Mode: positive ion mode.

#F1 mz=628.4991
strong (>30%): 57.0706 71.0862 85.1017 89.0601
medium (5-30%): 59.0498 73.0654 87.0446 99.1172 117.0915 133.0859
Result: C32H70NO10+; most likely C32H66O10 as [M+NH4]+. No structure assigned. It comes off at 10.5 min.
Peak assignments: 57.0706 C4H9+; 59.0498 C3H7O+; 71.0862 C5H11+; 73.0654 C4H9O+; 85.1017 C6H13+; 87.0446 C4H7O2+; 89.0601 C4H9O2+; 99.1172 C7H15+; 117.0915 C6H13O2+; 133.0859 C6H13O3+
Chance of each structure for C32H66O10 [M+NH4]+: 0.17 CCCCCCCCCCOCC(C)OCC(C)OCC(C)OCC(C)OCCOCCOCCOCCOCCO (in silico); 0.83 not listed

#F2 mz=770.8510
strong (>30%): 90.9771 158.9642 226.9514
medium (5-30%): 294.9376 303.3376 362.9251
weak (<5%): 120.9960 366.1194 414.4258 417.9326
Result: No confident match or formula. It comes off at 13.2 min.

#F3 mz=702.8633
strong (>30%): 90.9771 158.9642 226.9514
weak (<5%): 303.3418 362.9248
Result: Unassigned. It comes off at 13.2 min.

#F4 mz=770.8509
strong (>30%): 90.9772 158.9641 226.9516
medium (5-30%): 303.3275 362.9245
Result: Unknown. It comes off at 12.8 min.

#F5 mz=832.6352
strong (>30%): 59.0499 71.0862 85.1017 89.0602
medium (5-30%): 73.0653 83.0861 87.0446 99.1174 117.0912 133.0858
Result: C42H90NO14+; most likely C42H86O14 as [M+NH4]+. No structure assigned. Likely class: Organooxygen compounds. It comes off at 10.7 min.
Peak assignments: 59.0499 C3H7O+; 71.0862 C5H11+; 73.0653 C4H9O+; 83.0861 C6H11+; 85.1017 C6H13+; 87.0446 C4H7O2+; 89.0602 C4H9O2+; 99.1174 C7H15+; 117.0912 C6H13O2+; 133.0858 C6H13O3+
Chance of each structure for C42H86O14 [M+NH4]+: 0.16 CCCCCCCCCCCCOCC(C)OCC(C)OCC(C)OCC(C)OCCOCCOCCOCCOCCOCCOCCOCCOCCO (in silico); 0.06 CCCCCCCCCCCCCCCCOCCOCCOCCOCCOCCOCCOCCOCCOCCOCCOCCOCCOCCO; 0.78 not listed

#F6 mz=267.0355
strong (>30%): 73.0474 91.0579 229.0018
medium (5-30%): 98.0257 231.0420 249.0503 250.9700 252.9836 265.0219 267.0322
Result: Unassigned. It comes off at 14.1 min.

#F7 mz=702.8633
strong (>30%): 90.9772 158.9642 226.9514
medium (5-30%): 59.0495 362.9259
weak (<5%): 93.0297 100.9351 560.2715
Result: Unassigned. It comes off at 12.9 min.

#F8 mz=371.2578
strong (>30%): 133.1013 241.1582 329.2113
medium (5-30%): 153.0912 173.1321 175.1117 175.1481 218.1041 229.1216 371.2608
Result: Ion formula C24H35O3+; adduct and structure open. It comes off at 10.5 min.
Peak assignments: 133.1013 C10H13+; 153.0912 C9H13O2+; 173.1321 C13H17+; 175.1117 C12H15O+; 175.1481 C13H19+; 241.1582 C17H21O+; 329.2113 C21H29O3+ (loss of C3H6); 371.2608 precursor

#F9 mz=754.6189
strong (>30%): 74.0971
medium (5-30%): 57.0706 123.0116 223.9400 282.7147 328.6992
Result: Unassigned. It comes off at 12.5 min.

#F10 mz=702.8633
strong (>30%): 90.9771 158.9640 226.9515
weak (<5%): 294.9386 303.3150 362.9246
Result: Unknown. It comes off at 13.4 min.

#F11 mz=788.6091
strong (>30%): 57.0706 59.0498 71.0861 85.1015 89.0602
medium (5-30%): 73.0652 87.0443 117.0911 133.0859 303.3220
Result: C40H86NO13+; most likely C40H82O13 as [M+NH4]+. No structure assigned. It comes off at 10.8 min.
Peak assignments: 57.0706 C4H9+; 59.0498 C3H7O+; 71.0861 C5H11+; 73.0652 C4H9O+; 85.1015 C6H13+; 87.0443 C4H7O2+; 89.0602 C4H9O2+; 117.0911 C6H13O2+; 133.0859 C6H13O3+
Chance of each structure for C40H82O13 [M+NH4]+: 0.17 CCCCCCCCCCCCOCC(C)OCC(C)OCC(C)OCC(C)OCCOCCOCCOCCOCCOCCOCCOCCO (in silico); 0.03 CCCCCCCCCCCCCCCCOCCOCCOCCOCCOCCOCCOCCOCCOCCOCCOCCOCCO; 0.80 not listed

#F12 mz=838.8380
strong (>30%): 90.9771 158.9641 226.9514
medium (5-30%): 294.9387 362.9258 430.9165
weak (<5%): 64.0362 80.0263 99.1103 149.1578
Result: No confident match or formula. It comes off at 13.3 min.

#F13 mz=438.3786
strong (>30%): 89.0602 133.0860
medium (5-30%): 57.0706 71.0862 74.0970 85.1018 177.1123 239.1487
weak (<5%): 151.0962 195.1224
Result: C23H52NO6+; most likely C23H48O6 as [M+NH4]+. No structure assigned. It comes off at 10.6 min.
Peak assignments: 57.0706 C4H9+; 71.0862 C5H11+; 85.1018 C6H13+; 239.1487 C10H23O6+
Chance of each structure for C23H48O6 [M+NH4]+: 0.19 2-[2-[2-[2-(2-tridecoxyethoxy)ethoxy]ethoxy]ethoxy]ethanol, CCCCCCCCCCCCCOCCOCCOCCOCCOCCO; 0.13 CCCCCCCCCCCC(C)OCCOCCOCCOCCOCCO (in silico); 0.68 not listed

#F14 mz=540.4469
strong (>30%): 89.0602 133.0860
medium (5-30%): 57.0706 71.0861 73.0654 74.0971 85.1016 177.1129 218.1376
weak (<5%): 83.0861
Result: C28H62NO8+; most likely C28H58O8 as [M+NH4]+. No structure assigned. It comes off at 10.9 min.
Peak assignments: 57.0706 C4H9+; 71.0861 C5H11+; 73.0654 C4H9O+; 83.0861 C6H11+; 85.1016 C6H13+
Chance of each structure for C28H58O8 [M+NH4]+: 0.48 CCCCCCCCCCCCCCOCCOCCOCCOCCOCCOCCOCCO; 0.52 not listed

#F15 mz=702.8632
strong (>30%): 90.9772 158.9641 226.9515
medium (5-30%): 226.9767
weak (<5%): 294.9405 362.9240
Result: Unassigned. It comes off at 13.7 min.

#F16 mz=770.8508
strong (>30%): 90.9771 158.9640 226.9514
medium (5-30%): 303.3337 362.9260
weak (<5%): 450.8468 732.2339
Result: No annotation. It comes off at 13.5 min.

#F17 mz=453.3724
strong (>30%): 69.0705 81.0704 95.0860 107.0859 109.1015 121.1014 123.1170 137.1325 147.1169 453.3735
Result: Ion formula C31H49O2+; adduct and structure open. It comes off at 10.6 min.
Peak assignments: 69.0705 C5H9+; 81.0704 C6H9+; 95.0860 C7H11+; 107.0859 C8H11+; 109.1015 C8H13+; 121.1014 C9H13+; 123.1170 C9H15+; 137.1325 C10H17+; 147.1169 C11H15+; 453.3735 precursor

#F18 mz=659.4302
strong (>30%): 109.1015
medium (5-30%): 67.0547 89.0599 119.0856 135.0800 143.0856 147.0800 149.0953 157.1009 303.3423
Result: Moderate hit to Fucoxanthin, CC(=CC=CC(C)=CC=CC=C(C)C=CC=C(C)C=C=C1C(C)(C)CC(OC(C)=O)CC1(C)O)C(=O)CC12OC1(C)CC(O)CC2(C)C; C42H58O6 as [M+H]+. The formula is firmer than the structure. It comes off at 10.8 min.
Peak assignments: 67.0547 C5H7+; 109.1015 C8H13+; 119.0856 C9H11+; 135.0800 C9H11O+; 143.0856 C11H11+; 147.0800 C10H11O+; 149.0953 C10H13O+; 157.1009 C12H13+

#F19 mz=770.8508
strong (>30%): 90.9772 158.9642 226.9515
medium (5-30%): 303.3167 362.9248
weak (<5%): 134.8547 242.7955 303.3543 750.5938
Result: No confident match or formula. It comes off at 13.7 min.

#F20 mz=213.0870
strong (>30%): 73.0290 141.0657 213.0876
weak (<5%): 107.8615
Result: C9H13N2O4+; most likely C9H12N2O4 as [M+H]+. No structure assigned. It comes off at 13.9 min.
Peak assignments: 73.0290 C3H5O2+; 141.0657 C6H9N2O2+ (loss of C3H4O2); 213.0876 precursor

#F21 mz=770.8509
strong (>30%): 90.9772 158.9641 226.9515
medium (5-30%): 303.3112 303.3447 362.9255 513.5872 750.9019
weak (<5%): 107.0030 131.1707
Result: Unassigned. It comes off at 12.9 min.

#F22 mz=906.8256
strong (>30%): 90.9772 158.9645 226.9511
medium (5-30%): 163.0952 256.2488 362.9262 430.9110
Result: Not annotated. It comes off at 13.4 min.

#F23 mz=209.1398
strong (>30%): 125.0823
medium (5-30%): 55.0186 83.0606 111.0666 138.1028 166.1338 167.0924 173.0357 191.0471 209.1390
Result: Ion formula probably C10H17N4O+. It comes off at 14.1 min.
Peak assignments: 55.0186 C3H3O+; 83.0606 C4H7N2+; 111.0666 C4H7N4+ (loss of C6H10O); 125.0823 C5H9N4+ (loss of C5H8O); 138.1028 C7H12N3+ (loss of C3H5NO); 166.1338 C9H16N3+ (loss of HNCO); 167.0924 C7H11N4O+ (loss of C3H6); 209.1390 precursor

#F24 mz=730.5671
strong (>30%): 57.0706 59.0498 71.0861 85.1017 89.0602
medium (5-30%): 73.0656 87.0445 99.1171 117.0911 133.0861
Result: C37H80NO12+; most likely C37H76O12 as [M+NH4]+. No structure assigned. It comes off at 10.6 min.
Peak assignments: 57.0706 C4H9+; 59.0498 C3H7O+; 71.0861 C5H11+; 73.0656 C4H9O+; 85.1017 C6H13+; 87.0445 C4H7O2+; 89.0602 C4H9O2+; 99.1171 C7H15+; 117.0911 C6H13O2+; 133.0861 C6H13O3+
Chance of each structure for C37H76O12 [M+NH4]+: 0.12 CCCCCCCCCCCCOCC(C)OCC(C)OCC(C)OCCOCCOCCOCCOCCOCCOCCOCCO (in silico); 0.06 CCCCCCCCCCCCCCCOCCOCCOCCOCCOCCOCCOCCOCCOCCOCCOCCO; 0.82 not listed

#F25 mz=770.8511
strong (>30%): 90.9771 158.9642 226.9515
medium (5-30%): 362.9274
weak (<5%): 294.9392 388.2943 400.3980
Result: No annotation. It comes off at 13.9 min.

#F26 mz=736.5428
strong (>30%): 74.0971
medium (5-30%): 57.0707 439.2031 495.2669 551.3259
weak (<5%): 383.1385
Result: No annotation. It comes off at 11.9 min.

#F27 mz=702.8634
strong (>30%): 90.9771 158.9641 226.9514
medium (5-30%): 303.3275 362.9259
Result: No annotation. It comes off at 13.5 min.

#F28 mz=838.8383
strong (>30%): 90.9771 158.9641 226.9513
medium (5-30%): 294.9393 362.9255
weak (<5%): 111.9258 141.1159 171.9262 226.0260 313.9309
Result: Unassigned. It comes off at 13.4 min.

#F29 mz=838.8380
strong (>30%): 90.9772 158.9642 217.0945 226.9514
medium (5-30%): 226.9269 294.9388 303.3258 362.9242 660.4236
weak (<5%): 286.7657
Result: Unassigned. It comes off at 12.9 min.

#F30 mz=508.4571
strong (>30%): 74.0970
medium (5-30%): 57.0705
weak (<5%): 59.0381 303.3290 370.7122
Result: Not annotated. It comes off at 11.0 min.

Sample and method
Source given for the study: environmental samples
Mass spectrometer: Q Exactive HF
Preparation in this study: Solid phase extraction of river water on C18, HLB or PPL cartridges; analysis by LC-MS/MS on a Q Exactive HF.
Run details: material: river water dissolved organic matter; extract: C18 solid phase extraction
Title: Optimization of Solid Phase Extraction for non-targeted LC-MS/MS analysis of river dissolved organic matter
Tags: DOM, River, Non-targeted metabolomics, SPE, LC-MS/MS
